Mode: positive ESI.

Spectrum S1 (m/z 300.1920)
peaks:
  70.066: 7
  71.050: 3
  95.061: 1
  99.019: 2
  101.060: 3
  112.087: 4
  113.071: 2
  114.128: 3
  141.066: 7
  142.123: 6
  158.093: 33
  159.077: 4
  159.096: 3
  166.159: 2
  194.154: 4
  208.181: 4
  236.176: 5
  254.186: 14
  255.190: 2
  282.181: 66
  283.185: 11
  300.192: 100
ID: C14H26N3O4+; most likely C14H25N3O4 as [M+H]+. No structure assigned. Confidence 0.75. Observed at 188 s.
Fragment ions: m/z 300.192 precursor | m/z 282.181 C14H24N3O3+ loss of H2O | m/z 254.186 C13H24N3O2+ loss of CH2O2 | m/z 236.176 C13H22N3O+ loss of CH2O2 + H2O | m/z 208.181 C12H22N3+ loss of C2H4O4 | m/z 194.154 C12H20NO+ loss of C2H6N2O3 | m/z 159.077 C6H11N2O3+ loss of C8H15NO | m/z 158.093 C6H12N3O2+ loss of C8H14O2 | m/z 142.123 C8H16NO+ loss of C6H10N2O3 | m/z 141.066 C6H9N2O2+ loss of C8H17NO2 | m/z 114.128 C7H16N+ loss of C7H10N2O4 | m/z 112.087 C5H10N3+ loss of C9H16O4 | m/z 101.060 C5H9O2+ loss of C9H17N3O2 | m/z 71.050 C4H7O+ | m/z 70.066 C4H8N+

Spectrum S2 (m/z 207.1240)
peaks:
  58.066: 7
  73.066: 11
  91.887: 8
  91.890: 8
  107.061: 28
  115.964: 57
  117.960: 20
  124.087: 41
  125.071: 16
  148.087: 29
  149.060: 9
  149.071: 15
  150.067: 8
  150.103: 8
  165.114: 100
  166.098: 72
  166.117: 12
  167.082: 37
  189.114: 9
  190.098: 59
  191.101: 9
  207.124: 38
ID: Tentative composition C10H15N4O+. Confidence 0.63. Observed at 493 s.
Fragment ions: m/z 207.124 precursor | m/z 190.098 C10H12N3O+ loss of NH3 | m/z 189.114 C10H13N4+ loss of H2O | m/z 166.098 C8H12N3O+ loss of C2H3N | m/z 165.114 C8H13N4+ loss of C2H2O | m/z 150.103 C8H12N3+ loss of C2H3NO | m/z 150.067 C7H8N3O+ loss of C3H7N | m/z 149.071 C8H9N2O+ loss of C2H6N2 | m/z 148.087 C8H10N3+ loss of C2H5NO | m/z 125.071 C6H9N2O+ loss of C4H6N2 | m/z 124.087 C6H10N3+ loss of C4H5NO | m/z 107.061 C6H7N2+ loss of C4H8N2O | m/z 73.066 C4H9O+ loss of C6H6N4 | m/z 58.066 C3H8N+ loss of C7H7N3O

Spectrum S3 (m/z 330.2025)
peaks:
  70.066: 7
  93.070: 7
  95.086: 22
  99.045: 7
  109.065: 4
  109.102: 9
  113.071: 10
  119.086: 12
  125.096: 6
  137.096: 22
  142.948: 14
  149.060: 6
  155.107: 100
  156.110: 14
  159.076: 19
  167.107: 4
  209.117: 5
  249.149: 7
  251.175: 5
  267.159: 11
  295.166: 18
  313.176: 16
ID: C15H28N3O5+; most likely C15H27N3O5 as [M+H]+. No structure assigned. Likely class: Carboxylic acids and derivatives. Confidence 0.77. Observed at 184 s.
Structure candidates for C15H27N3O5 [M+H]+, most likely first: 5-(carbamoylamino)-2-(8-oxononanoylamino)pentanoic acid, CC(=O)CCCCCCC(=O)NC(CCCNC(N)=O)C(=O)O, p=0.44 | other, p=0.56
Fragment ions: m/z 295.166 C15H23N2O4+ loss of H2O + NH3 | m/z 251.175 C14H23N2O2+ loss of CH5NO3 | m/z 209.117 C12H17O3+ loss of C3H11N3O2 | m/z 167.107 C10H15O2+ loss of C5H13N3O3 | m/z 159.076 C6H11N2O3+ loss of C9H17NO2 | m/z 155.107 C9H15O2+ loss of C6H13N3O3 | m/z 149.060 C9H9O2+ loss of C6H19N3O3 | m/z 137.096 C9H13O+ loss of C6H15N3O4 | m/z 125.096 C8H13O+ | m/z 119.086 C9H11+ | m/z 113.071 C5H9N2O+ | m/z 109.102 C8H13+ | m/z 109.065 C7H9O+ | m/z 99.045 C5H7O2+ | m/z 95.086 C7H11+ | m/z 93.070 C7H9+ | m/z 70.066 C4H8N+

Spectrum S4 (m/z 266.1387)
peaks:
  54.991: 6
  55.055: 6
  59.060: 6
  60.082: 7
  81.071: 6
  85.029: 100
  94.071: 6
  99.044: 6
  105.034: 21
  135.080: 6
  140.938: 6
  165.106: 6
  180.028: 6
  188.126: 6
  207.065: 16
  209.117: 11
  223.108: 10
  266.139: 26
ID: Composition C14H20NO4+; not identified further. Confidence 1.00. Observed at 131 s.
Fragment ions: m/z 266.139 precursor | m/z 209.117 C12H17O3+ loss of C2H3NO | m/z 207.065 C11H11O4+ loss of C3H9N | m/z 135.080 C9H11O+ loss of C5H9NO3 | m/z 105.034 C7H5O+ loss of C7H15NO3 | m/z 99.044 C5H7O2+ loss of C9H13NO2 | m/z 85.029 C4H5O2+ loss of C10H15NO2 | m/z 81.071 C6H9+ loss of C8H11NO4 | m/z 60.082 C3H10N+ | m/z 55.055 C4H7+

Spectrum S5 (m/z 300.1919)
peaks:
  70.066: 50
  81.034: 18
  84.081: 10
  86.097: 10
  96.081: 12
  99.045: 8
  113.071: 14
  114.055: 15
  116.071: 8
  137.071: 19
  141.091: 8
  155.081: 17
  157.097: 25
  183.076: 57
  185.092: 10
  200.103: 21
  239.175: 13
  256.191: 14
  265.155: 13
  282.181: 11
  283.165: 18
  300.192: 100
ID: Composition C14H26N3O4+; not identified further. Confidence 0.96. Observed at 157 s.
Fragment ions: m/z 300.192 precursor | m/z 283.165 C14H23N2O4+ loss of NH3 | m/z 282.181 C14H24N3O3+ loss of H2O | m/z 265.155 C14H21N2O3+ loss of H2O + NH3 | m/z 239.175 C13H23N2O2+ loss of CH3NO2 | m/z 200.103 C8H14N3O3+ loss of C6H12O | m/z 185.092 C8H13N2O3+ loss of C6H13NO | m/z 183.076 C8H11N2O3+ loss of C6H15NO | m/z 157.097 C7H13N2O2+ loss of C7H13NO2 | m/z 155.081 C7H11N2O2+ loss of C7H15NO2 | m/z 141.091 C8H13O2+ loss of C6H13N3O2 | m/z 137.071 C7H9N2O+ loss of C7H17NO3 | m/z 116.071 C5H10NO2+ loss of C9H16N2O2 | m/z 114.055 C5H8NO2+ loss of C9H18N2O2 | m/z 113.071 C5H9N2O+ loss of C9H17NO3 | m/z 99.045 C5H7O2+ | m/z 96.081 C6H10N+ | m/z 86.097 C5H12N+ | m/z 84.081 C5H10N+ | m/z 81.034 C5H5O+ | m/z 70.066 C4H8N+

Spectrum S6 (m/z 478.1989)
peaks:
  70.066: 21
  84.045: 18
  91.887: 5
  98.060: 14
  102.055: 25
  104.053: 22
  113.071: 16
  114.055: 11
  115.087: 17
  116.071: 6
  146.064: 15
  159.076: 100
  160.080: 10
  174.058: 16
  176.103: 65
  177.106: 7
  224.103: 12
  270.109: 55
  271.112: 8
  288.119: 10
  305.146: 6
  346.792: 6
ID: C18H32N5O8S+; most likely C18H31N5O8S as [M+H]+. No structure assigned. Confidence 0.96. Observed at 88 s.
Structure candidates for C18H31N5O8S [M+H]+, most likely first: CSCCC(NC(C)=O)C(=O)NC(CCC(=O)O)C(=O)NC(CCCNC(N)=O)C(=O)O (in silico), p=0.14 | other, p=0.86
Fragment ions: m/z 305.146 C11H21N4O6+ loss of C7H11NO2S | m/z 288.119 C11H18N3O6+ loss of C7H14N2O2S | m/z 270.109 C11H16N3O5+ | m/z 224.103 C10H14N3O3+ | m/z 176.103 C6H14N3O3+ | m/z 174.058 C7H12NO2S+ | m/z 159.076 C6H11N2O3+ | m/z 146.064 C6H12NOS+ | m/z 116.071 C5H10NO2+ | m/z 115.087 C5H11N2O+ | m/z 114.055 C5H8NO2+ | m/z 113.071 C5H9N2O+ | m/z 104.053 C4H10NS+ | m/z 102.055 C4H8NO2+ | m/z 98.060 C5H8NO+ | m/z 84.045 C4H6NO+ | m/z 70.066 C4H8N+

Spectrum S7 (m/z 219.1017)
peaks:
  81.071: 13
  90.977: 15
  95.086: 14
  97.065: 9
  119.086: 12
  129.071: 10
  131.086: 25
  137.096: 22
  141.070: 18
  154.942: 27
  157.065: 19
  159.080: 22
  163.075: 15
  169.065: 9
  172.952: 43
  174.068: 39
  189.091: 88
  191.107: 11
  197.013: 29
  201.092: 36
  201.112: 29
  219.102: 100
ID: Composition C13H15O3+; not identified further. Confidence 1.00. Observed at 175 s.
Structure candidates for C13H16O4 [M+H-H2O]+, most likely first: CC(=O)c1ccc2c(c1)C(O)C(C(C)(C)O)O2, p=0.18 | COc1cc(CO)cc2c1OC(C)(CO)C=C2 (in silico), p=0.05 | other, p=0.77
Fragment ions: m/z 219.102 precursor | m/z 201.092 C13H13O2+ loss of H2O | m/z 191.107 C12H15O2+ loss of CO | m/z 189.091 C12H13O2+ loss of CH2O | m/z 174.068 C11H10O2+• | m/z 169.065 C12H9O+ loss of CH6O2 | m/z 163.075 C10H11O2+ loss of C3H4O | m/z 159.080 C11H11O+ loss of C2H4O2 | m/z 157.065 C11H9O+ loss of C2H6O2 | m/z 141.070 C11H9+ loss of C2H6O3 | m/z 137.096 C9H13O+ loss of C4H2O2 | m/z 131.086 C10H11+ loss of C3H4O3 | m/z 129.071 C10H9+ loss of C3H6O3 | m/z 119.086 C9H11+ loss of C4H4O3 | m/z 97.065 C6H9O+ loss of C7H6O2 | m/z 95.086 C7H11+ loss of C6H4O3 | m/z 81.071 C6H9+ loss of C7H6O3

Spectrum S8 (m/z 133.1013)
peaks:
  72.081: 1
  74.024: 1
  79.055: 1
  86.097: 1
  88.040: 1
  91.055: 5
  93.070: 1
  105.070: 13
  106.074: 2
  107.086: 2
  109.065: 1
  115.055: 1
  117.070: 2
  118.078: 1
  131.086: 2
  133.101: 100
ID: Composition C10H13+; not identified further. Likely class: Benzene and substituted derivatives. Confidence 1.00. Observed at 174 s.
Fragment ions: m/z 133.101 precursor | m/z 117.070 C9H9+ loss of CH4 | m/z 107.086 C8H11+ loss of C2H2 | m/z 105.070 C8H9+ loss of C2H4 | m/z 93.070 C7H9+ loss of C3H4 | m/z 91.055 C7H7+ loss of C3H6 | m/z 79.055 C6H7+ loss of C4H6

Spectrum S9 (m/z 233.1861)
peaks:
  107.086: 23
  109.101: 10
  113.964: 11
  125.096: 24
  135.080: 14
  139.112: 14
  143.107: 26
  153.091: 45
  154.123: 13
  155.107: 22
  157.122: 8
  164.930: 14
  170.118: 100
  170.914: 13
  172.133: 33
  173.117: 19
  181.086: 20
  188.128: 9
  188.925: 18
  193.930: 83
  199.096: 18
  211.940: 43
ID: Composition C11H25N2O3+; not identified further. This ion alone may not settle the call. Confidence 0.90. Observed at 152 s.
Fragment ions: m/z 188.128 C9H18NO3+ loss of C2H7N | m/z 173.117 C9H17O3+ loss of C2H8N2 | m/z 172.133 C9H18NO2+ loss of C2H7NO | m/z 170.118 C9H16NO2+ loss of C2H9NO | m/z 157.122 C9H17O2+ loss of C2H8N2O | m/z 155.107 C9H15O2+ loss of C2H10N2O | m/z 154.123 C9H16NO+ loss of C2H9NO2 | m/z 143.107 C8H15O2+ loss of C3H10N2O | m/z 139.112 C9H15O+ loss of C2H10N2O2 | m/z 125.096 C8H13O+ loss of C3H12N2O2 | m/z 109.101 C8H13+ loss of C3H12N2O3 | m/z 107.086 C8H11+ loss of C3H14N2O3

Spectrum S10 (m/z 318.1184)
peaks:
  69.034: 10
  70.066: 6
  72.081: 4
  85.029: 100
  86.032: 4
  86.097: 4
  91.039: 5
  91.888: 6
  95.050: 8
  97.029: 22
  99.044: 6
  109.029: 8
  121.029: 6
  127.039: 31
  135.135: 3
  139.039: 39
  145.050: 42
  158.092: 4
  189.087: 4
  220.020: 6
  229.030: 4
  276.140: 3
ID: Composition C13H20NO8+; not identified further. Likely class: Organooxygen compounds. Confidence 1.00. Observed at 49 s.
Fragment ions: m/z 145.050 C6H9O4+ loss of C7H11NO4 | m/z 139.039 C7H7O3+ loss of C6H13NO5 | m/z 127.039 C6H7O3+ loss of C7H13NO5 | m/z 121.029 C7H5O2+ loss of C6H15NO6 | m/z 109.029 C6H5O2+ | m/z 99.044 C5H7O2+ | m/z 97.029 C5H5O2+ | m/z 95.050 C6H7O+ | m/z 91.039 C3H7O3+ | m/z 85.029 C4H5O2+ | m/z 69.034 C4H5O+

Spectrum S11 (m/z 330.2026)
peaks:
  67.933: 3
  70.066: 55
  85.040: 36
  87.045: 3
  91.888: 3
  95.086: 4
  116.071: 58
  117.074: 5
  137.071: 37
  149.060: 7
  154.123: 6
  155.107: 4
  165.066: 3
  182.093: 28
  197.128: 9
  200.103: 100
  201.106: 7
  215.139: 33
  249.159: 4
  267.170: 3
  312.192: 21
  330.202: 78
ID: Composition C15H28N3O5+; not identified further. Likely class: Carboxylic acids and derivatives. Confidence 0.98. Observed at 125 s.
Fragment ions: m/z 330.202 precursor | m/z 215.139 C10H19N2O3+ loss of C5H9NO2 | m/z 200.103 C8H14N3O3+ loss of C7H14O2 | m/z 197.128 C10H17N2O2+ loss of C5H11NO3 | m/z 182.093 C8H12N3O2+ loss of C7H16O3 | m/z 154.123 C9H16NO+ loss of C6H12N2O4 | m/z 149.060 C9H9O2+ loss of C6H19N3O3 | m/z 137.071 C7H9N2O+ loss of C8H19NO4 | m/z 116.071 C5H10NO2+ | m/z 95.086 C7H11+ | m/z 85.040 C3H5N2O+ | m/z 70.066 C4H8N+

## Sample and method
Organism: Homo sapiens
Acquired on: Q Exactive
Study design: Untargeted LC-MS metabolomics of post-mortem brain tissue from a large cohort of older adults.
Material: brain tissue
Study: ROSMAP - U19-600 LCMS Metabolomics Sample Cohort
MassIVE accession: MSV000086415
